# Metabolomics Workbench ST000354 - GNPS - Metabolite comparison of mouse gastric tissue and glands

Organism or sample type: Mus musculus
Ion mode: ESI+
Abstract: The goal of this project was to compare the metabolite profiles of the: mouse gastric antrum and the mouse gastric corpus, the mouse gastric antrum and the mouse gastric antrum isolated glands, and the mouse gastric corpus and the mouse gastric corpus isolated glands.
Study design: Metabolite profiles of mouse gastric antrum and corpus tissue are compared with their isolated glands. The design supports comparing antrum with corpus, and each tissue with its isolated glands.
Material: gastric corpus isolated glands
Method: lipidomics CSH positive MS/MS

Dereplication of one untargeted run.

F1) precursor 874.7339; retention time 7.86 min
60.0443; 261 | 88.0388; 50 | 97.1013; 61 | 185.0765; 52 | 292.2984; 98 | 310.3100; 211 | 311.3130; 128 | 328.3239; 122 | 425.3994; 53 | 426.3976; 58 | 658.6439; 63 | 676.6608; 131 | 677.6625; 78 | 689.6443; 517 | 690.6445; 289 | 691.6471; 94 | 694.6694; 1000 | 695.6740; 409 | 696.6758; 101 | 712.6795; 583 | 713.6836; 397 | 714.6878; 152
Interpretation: Ion C50H100NO10+, likely [M+H]+ of C50H99NO10; structure open.
Fragment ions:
- 60.0443 C2H6NO+
- 88.0388 C3H6NO2+
- 97.1013 C7H13+
- 310.3100 C20H40NO+
- 425.3994 C27H53O3+
- 676.6608 C44H86NO3+
- 694.6694 C44H88NO4+
- 712.6795 C44H90NO5+

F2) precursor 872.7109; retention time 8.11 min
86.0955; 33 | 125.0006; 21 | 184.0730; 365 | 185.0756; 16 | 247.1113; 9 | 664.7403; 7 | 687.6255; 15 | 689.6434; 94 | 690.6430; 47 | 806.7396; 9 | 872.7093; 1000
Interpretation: Lipid: PC 42:1 (C50H98NO8P, [M+H]+).
Fragment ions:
- 86.0955 C5H12N+
- 125.0006 C2H6O4P+
- 184.0730 C5H15NO4P+
- 689.6434 C45H85O4+
- 872.7093 C50H99NO8P+ precursor

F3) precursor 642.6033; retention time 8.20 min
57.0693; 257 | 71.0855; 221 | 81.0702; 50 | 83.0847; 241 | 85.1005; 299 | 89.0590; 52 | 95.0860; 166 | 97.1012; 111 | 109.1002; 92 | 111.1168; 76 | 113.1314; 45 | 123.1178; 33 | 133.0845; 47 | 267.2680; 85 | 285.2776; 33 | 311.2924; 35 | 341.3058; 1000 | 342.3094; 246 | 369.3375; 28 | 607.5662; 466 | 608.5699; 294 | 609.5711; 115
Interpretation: Lipid: DG 18:0_18:0 (C39H76O5, [M+NH4]+).
Fragment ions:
- 57.0693 C4H9+
- 71.0855 C5H11+
- 81.0702 C6H9+
- 83.0847 C6H11+
- 85.1005 C6H13+
- 95.0860 C7H11+
- 97.1012 C7H13+
- 109.1002 C8H13+
- 111.1168 C8H15+
- 267.2680 C18H35O+
- 341.3058 C21H41O3+
- 607.5662 C39H75O4+

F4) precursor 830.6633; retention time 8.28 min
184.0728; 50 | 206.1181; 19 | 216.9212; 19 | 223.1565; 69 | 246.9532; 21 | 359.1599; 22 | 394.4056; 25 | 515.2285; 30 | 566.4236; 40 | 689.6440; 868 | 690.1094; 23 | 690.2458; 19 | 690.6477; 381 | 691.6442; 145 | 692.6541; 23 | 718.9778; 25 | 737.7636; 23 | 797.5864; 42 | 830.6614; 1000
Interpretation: The ion is C47H93NO8P+. Class: Glycerophospholipids.
Fragment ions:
- 184.0728 C5H15NO4P+
- 689.6440 C45H85O4+
- 830.6614 C47H93NO8P+ precursor

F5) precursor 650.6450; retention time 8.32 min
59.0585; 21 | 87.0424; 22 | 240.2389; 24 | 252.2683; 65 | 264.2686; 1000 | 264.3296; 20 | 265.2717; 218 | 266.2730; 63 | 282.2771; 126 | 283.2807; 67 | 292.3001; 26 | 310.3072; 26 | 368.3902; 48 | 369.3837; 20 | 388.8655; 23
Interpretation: Head-group and chain ions give ceramide: Cer 18:1;O2/24:0, C42H83NO3, [M+H]+.
Fragment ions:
- 252.2683 C17H34N+
- 264.2686 C18H34N+

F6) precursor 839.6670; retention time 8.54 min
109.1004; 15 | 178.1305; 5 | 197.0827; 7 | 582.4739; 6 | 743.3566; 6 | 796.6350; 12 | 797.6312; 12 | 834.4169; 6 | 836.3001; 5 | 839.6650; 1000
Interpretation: Unknown.

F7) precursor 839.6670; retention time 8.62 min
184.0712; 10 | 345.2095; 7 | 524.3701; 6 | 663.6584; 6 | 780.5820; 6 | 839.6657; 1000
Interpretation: Unknown.

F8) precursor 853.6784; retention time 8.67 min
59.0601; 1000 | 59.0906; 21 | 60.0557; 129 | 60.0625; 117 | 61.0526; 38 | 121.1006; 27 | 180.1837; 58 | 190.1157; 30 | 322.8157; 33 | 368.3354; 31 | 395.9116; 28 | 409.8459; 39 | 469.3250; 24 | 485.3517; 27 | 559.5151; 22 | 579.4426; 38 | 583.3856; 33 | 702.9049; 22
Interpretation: Unknown.

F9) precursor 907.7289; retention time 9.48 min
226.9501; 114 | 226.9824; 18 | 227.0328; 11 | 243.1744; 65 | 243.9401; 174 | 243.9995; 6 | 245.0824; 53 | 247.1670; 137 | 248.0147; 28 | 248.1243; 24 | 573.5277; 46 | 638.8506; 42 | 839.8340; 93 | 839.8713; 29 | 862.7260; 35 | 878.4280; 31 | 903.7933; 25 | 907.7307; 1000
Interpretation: No annotation.

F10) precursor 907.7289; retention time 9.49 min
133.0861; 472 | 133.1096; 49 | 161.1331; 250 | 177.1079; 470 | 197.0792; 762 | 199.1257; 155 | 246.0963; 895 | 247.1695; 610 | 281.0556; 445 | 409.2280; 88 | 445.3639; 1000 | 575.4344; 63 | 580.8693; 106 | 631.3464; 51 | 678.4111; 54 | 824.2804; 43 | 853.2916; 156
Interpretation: Not annotated.

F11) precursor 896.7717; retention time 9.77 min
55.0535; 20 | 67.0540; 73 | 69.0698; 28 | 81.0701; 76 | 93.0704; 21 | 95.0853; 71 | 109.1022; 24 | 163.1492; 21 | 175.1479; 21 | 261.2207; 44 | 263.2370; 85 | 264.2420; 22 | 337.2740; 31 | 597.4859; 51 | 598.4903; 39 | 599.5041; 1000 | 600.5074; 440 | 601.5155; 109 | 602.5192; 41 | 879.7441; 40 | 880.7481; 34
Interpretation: Level 3: TG 54:6 | C57H98O6 | [M+NH4]+. Sum composition; the individual chains are not resolved.
Fragment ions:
- 67.0540 C5H7+
- 81.0701 C6H9+
- 95.0853 C7H11+
- 261.2207 C18H29O+
- 263.2370 C18H31O+
- 597.4859 C39H65O4+
- 599.5041 C39H67O4+

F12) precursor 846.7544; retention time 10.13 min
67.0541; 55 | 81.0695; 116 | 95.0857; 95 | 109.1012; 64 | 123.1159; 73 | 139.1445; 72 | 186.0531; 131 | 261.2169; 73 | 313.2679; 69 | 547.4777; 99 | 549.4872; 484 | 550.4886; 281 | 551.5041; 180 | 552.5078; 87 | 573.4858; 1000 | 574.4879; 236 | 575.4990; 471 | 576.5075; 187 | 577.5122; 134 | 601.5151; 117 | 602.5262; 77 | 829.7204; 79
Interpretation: [M+NH4]+ of TG 50:3, C53H96O6 (rule-based lipid annotation).
Fragment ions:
- 67.0541 C5H7+
- 81.0695 C6H9+
- 95.0857 C7H11+
- 109.1012 C8H13+
- 123.1159 C9H15+
- 186.0531 C8H10O5+•
- 549.4872 C35H65O4+
- 551.5041 C35H67O4+
- 573.4858 C37H65O4+

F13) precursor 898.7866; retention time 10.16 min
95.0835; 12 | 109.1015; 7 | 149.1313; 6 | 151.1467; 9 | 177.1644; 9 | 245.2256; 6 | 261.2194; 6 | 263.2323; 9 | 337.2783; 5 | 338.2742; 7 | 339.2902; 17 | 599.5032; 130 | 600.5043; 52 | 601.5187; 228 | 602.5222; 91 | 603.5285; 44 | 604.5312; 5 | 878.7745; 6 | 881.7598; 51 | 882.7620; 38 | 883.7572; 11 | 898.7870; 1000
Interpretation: Level 3: TG 54:5 | C57H100O6 | [M+NH4]+.
Fragment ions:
- 339.2902 C21H39O3+
- 599.5032 C39H67O4+
- 601.5187 C39H69O4+
- 881.7598 C57H101O6+
- 898.7870 C57H104NO6+ precursor

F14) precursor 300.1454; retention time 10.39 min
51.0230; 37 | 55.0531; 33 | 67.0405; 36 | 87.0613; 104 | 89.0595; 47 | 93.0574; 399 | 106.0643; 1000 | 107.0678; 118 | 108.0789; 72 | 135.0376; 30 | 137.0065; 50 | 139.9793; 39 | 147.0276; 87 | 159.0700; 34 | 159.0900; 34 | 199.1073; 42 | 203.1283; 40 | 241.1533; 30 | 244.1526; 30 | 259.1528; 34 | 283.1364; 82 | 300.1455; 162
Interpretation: No confident match or formula.

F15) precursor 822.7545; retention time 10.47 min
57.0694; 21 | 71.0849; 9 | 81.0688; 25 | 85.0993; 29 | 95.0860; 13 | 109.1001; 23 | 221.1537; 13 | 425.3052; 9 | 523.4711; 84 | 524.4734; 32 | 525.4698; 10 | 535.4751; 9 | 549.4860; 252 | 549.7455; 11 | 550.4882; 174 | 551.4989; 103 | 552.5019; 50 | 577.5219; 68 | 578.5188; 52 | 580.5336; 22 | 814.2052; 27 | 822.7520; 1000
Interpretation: [M+NH4]+ of TG 48:1, C51H96O6 (rule-based lipid annotation).
Fragment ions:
- 57.0694 C4H9+
- 95.0860 C7H11+
- 109.1001 C8H13+
- 221.1537 C14H21O2+
- 523.4711 C33H63O4+
- 549.4860 C35H65O4+
- 822.7520 C51H100NO6+ precursor

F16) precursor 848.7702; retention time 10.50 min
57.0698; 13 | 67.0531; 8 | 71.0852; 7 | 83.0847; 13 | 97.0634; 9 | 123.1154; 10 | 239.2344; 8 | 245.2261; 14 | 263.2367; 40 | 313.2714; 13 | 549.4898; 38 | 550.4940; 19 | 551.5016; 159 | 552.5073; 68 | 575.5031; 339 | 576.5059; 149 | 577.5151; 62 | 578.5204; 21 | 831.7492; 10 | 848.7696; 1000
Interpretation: [M+NH4]+ of TG 50:2, C53H98O6 (rule-based lipid annotation). Sum composition; the individual chains are not resolved.
Fragment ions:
- 245.2261 C18H29+
- 263.2367 C18H31O+
- 551.5016 C35H67O4+
- 575.5031 C37H67O4+
- 848.7696 C53H102NO6+ precursor

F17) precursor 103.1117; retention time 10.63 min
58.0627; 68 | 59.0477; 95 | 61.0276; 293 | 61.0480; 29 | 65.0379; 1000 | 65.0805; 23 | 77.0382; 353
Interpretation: No annotation.

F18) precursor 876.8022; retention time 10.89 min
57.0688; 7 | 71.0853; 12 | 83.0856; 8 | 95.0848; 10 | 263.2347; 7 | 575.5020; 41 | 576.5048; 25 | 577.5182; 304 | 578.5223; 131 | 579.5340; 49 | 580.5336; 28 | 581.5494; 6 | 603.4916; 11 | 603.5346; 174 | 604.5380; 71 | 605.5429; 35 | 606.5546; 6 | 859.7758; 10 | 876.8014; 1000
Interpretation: [M+NH4]+ of TG 52:2, C55H102O6 (rule-based lipid annotation). Only the total of carbons and double bonds is known.
Fragment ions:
- 71.0853 C5H11+
- 575.5020 C37H67O4+
- 577.5182 C37H69O4+
- 579.5340 C37H71O4+
- 603.5346 C39H71O4+
- 876.8014 C55H106NO6+ precursor

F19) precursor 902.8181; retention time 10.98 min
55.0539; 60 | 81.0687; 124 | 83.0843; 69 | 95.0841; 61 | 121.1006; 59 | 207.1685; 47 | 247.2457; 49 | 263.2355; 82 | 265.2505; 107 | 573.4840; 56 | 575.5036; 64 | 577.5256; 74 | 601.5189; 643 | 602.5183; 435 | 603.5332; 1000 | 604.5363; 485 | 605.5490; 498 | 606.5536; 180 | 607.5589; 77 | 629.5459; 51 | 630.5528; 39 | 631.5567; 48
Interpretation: Level 3: TG 54:3 | C57H104O6 | [M+NH4]+.
Fragment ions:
- 55.0539 C4H7+
- 121.1006 C9H13+
- 575.5036 C37H67O4+
- 601.5189 C39H69O4+
- 603.5332 C39H71O4+
- 605.5490 C39H73O4+

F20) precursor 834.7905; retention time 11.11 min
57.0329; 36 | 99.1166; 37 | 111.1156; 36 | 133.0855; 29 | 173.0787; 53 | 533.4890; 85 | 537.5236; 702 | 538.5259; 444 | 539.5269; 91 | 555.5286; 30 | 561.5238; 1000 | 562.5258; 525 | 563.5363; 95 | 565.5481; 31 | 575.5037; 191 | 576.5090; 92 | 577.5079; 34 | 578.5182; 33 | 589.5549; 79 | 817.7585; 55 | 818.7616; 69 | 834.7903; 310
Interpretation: Tentative composition C53H104NO5+.
Fragment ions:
- 537.5236 C35H69O3+
- 561.5238 C37H69O3+
- 589.5549 C39H73O3+
- 818.7616 C52H100NO5+
- 834.7903 C53H104NO5+ precursor

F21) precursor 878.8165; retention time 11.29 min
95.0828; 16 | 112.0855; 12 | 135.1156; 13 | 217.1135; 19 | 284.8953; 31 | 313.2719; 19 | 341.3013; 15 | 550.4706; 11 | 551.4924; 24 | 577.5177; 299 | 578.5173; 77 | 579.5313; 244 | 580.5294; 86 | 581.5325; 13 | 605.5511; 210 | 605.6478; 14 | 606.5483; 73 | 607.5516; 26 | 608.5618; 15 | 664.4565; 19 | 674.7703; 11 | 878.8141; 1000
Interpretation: The ion is best explained as C55H108NO6+.
Fragment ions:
- 577.5177 C37H69O4+
- 580.5294 C36H70NO4+
- 605.5511 C39H73O4+
- 608.5618 C38H74NO4+
- 878.8141 C55H108NO6+ precursor

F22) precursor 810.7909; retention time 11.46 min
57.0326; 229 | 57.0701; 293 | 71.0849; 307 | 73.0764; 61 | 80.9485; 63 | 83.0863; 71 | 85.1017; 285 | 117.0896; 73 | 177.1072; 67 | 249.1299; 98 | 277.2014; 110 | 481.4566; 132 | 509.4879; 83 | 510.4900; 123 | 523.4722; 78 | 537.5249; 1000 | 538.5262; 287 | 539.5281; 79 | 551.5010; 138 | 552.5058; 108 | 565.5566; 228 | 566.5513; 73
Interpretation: Ion C51H104NO5+, likely [M+NH4]+ of C51H100O5; structure open. Class: Glycerolipids.
Fragment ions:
- 57.0326 C3H5O+
- 57.0701 C4H9+
- 71.0849 C5H11+
- 83.0863 C6H11+
- 85.1017 C6H13+
- 277.2014 C14H29O5+
- 537.5249 C35H69O3+
- 565.5566 C37H73O3+
- 566.5513 C36H72NO3+

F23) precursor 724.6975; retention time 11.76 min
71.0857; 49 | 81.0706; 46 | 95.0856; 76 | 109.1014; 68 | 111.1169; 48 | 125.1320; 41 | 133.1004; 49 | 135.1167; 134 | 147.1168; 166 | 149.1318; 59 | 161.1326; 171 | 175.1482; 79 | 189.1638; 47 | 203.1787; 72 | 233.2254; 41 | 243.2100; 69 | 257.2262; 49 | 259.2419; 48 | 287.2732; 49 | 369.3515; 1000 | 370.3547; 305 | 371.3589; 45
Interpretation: [M+NH4]+ of CE 22:1, C49H86O2 (rule-based lipid annotation).
Fragment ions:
- 71.0857 C5H11+
- 81.0706 C6H9+
- 95.0856 C7H11+
- 109.1014 C8H13+
- 111.1169 C8H15+
- 125.1320 C9H17+
- 133.1004 C10H13+
- 135.1167 C10H15+
- 147.1168 C11H15+
- 149.1318 C11H17+
- 161.1326 C12H17+
- 175.1482 C13H19+
- 189.1638 C14H21+
- 203.1787 C15H23+
- 233.2254 C17H29+
- 243.2100 C18H27+
- 257.2262 C19H29+
- 259.2419 C19H31+
- 287.2732 C21H35+
- 369.3515 C27H45+

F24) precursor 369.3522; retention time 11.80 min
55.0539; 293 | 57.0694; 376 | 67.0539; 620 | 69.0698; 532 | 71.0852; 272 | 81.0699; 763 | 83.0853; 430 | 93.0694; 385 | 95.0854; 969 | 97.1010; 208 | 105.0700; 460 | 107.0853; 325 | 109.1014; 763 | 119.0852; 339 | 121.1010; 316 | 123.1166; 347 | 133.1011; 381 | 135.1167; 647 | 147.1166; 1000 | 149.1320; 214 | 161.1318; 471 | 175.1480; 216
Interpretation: The ion is C27H45+. Class: Steroids and steroid derivatives.
Fragment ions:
- 55.0539 C4H7+
- 57.0694 C4H9+
- 67.0539 C5H7+
- 69.0698 C5H9+
- 71.0852 C5H11+
- 81.0699 C6H9+
- 83.0853 C6H11+
- 93.0694 C7H9+
- 95.0854 C7H11+
- 97.1010 C7H13+
- 105.0700 C8H9+
- 107.0853 C8H11+
- 109.1014 C8H13+
- 119.0852 C9H11+
- 121.1010 C9H13+
- 123.1166 C9H15+
- 133.1011 C10H13+
- 135.1167 C10H15+
- 147.1166 C11H15+
- 149.1320 C11H17+
- 161.1318 C12H17+
- 175.1480 C13H19+

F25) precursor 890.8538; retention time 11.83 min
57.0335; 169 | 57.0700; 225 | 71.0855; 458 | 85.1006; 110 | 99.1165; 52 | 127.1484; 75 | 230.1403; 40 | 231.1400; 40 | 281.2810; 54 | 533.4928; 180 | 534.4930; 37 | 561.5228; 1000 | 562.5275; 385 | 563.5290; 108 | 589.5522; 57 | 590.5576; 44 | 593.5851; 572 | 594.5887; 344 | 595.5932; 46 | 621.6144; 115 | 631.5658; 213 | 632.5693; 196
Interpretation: Ion C57H112NO5+, likely [M+NH4]+ of C57H108O5; structure open. Class: Glycerolipids.
Fragment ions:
- 57.0335 C3H5O+
- 57.0700 C4H9+
- 71.0855 C5H11+
- 85.1006 C6H13+
- 99.1165 C7H15+
- 127.1484 C9H19+
- 533.4928 C35H65O3+
- 561.5228 C37H69O3+
- 593.5851 C39H77O3+

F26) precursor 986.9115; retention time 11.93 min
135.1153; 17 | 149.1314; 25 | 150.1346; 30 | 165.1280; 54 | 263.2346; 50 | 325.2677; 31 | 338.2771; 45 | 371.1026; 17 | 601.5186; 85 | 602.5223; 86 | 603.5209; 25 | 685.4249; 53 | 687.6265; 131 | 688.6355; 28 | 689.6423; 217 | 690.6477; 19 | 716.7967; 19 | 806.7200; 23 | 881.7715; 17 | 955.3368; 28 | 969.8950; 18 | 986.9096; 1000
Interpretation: Level 3: TG 60:3 | C63H116O6 | [M+NH4]+.
Fragment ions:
- 149.1314 C11H17+
- 165.1280 C11H17O+
- 601.5186 C39H69O4+
- 687.6265 C45H83O4+
- 688.6355 C45H84O4+•
- 689.6423 C45H85O4+
- 806.7200 C50H96NO6+
- 986.9096 C63H120NO6+ precursor

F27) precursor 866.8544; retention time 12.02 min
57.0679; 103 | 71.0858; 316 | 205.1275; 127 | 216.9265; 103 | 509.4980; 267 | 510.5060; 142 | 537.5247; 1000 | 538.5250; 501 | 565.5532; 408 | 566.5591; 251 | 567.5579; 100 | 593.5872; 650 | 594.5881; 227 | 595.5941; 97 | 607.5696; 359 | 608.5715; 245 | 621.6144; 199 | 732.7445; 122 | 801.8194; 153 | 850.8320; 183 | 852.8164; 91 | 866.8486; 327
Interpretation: Ion C55H112NO5+, likely [M+NH4]+ of C55H108O5; structure open. Class: Glycerolipids.
Fragment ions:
- 71.0858 C5H11+
- 537.5247 C35H69O3+
- 565.5532 C37H73O3+
- 593.5872 C39H77O3+
- 866.8486 C55H112NO5+ precursor

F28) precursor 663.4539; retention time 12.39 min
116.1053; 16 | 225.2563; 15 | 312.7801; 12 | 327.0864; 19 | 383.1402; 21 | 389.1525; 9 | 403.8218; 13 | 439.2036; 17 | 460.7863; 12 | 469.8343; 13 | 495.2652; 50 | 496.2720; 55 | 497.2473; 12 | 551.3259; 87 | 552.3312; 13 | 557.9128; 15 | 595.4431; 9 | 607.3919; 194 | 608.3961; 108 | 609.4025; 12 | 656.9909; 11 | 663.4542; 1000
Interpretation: Formula C42H63O4P, ion [M+H]+. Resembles Tris(2,4-di-tert-butylphenyl)phosphate (CC(C)(C)c1ccc(OP(=O)(Oc2ccc(C(C)(C)C)cc2C(C)(C)C)Oc2ccc(C(C)(C)C)cc2C(C)(C)C)c(C(C)(C)C)c1) but not peak for peak; possibly an isomer. Compound class: Organic acids and derivatives / Organic phosphoric acids and derivatives.
Fragment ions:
- 383.1402 C22H24O4P+
- 439.2036 C26H32O4P+
- 495.2652 C30H40O4P+
- 496.2720 C30H41O4P+•
- 551.3259 C34H48O4P+
- 607.3919 C38H56O4P+
- 608.3961 C38H57O4P+•
- 663.4542 C42H64O4P+ precursor
